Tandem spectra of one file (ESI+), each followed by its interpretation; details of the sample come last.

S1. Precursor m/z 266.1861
#1 266.1861 : 100 [precursor]
#2 248.1757 : 54 [C14H22N3O+ loss of H2O]
#3 220.1810 : 28 [C13H22N3+ loss of CH2O2]
#4 249.1789 : 4
Which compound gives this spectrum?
C14H24N3O2+; most likely C14H23N3O2 as [M+H]+. No structure assigned. (p = 0.87). Retention time: 3.6 min.

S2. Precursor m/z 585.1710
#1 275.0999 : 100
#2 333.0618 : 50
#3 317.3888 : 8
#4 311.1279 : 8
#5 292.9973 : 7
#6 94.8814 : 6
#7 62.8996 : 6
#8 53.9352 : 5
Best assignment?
Not annotated. Retention time: 3.6 min.

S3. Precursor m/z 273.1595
#1 158.0966 : 100 [C11H12N+]
#2 70.0654 : 80 [C4H8N+]
#3 116.0707 : 48 [C5H10NO2+]
#4 273.1596 : 47 [precursor]
#5 210.1278 : 26 [C15H16N+ loss of CH5NO2]
#6 232.9285 : 9
#7 165.0000 : 8
#8 238.1226 : 8 [C16H16NO+ loss of H2O + NH3]
#9 250.9387 : 6
#10 159.1002 : 5
#11 250.0164 : 4
What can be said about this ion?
Ion formula probably C16H21N2O2+. (p = 0.64). Retention time: 3.7 min.

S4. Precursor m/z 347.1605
#1 215.1182 : 100 [C13H15N2O+]
#2 347.1604 : 24 [precursor]
#3 315.1326 : 13
#4 101.0235 : 11 [C4H5O3+]
#5 269.1282 : 7 [C16H17N2O2+ loss of C2H6O3]
#6 216.1212 : 6
#7 80.9480 : 6
#8 301.1542 : 4 [C17H21N2O3+ loss of CH2O2]
Annotation?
C18H23N2O5+; most likely C18H22N2O5 as [M+H]+. No structure assigned. (p = 0.90). Retention time: 3.7 min.

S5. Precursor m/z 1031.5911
#1 126.0220 : 100 [C2H8NO3S+]
#2 480.2778 : 52 [C26H42NO5S+]
#3 462.2672 : 30 [C26H40NO4S+]
#4 337.2523 : 18
#5 355.2631 : 13 [C24H35O2+]
#6 161.1323 : 8 [C12H17+]
#7 159.1168 : 8 [C12H15+]
#8 319.2422 : 7
#9 208.0637 : 6 [C7H14NO4S+]
#10 481.2809 : 6
#11 147.1164 : 4 [C11H15+]
What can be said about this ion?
Ion formula C52H91N2O14S2+; adduct and structure open. Likely class: Steroids and steroid derivatives. (p = 1.00). Retention time: 3.8 min.
Chance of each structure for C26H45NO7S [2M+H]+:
0.30 taurohyocholic acid, CC(CCC(=O)NCCS(=O)(=O)O)C1CCC2C3C(O)C(O)C4CC(O)CCC4(C)C3CCC12C
0.70 not listed
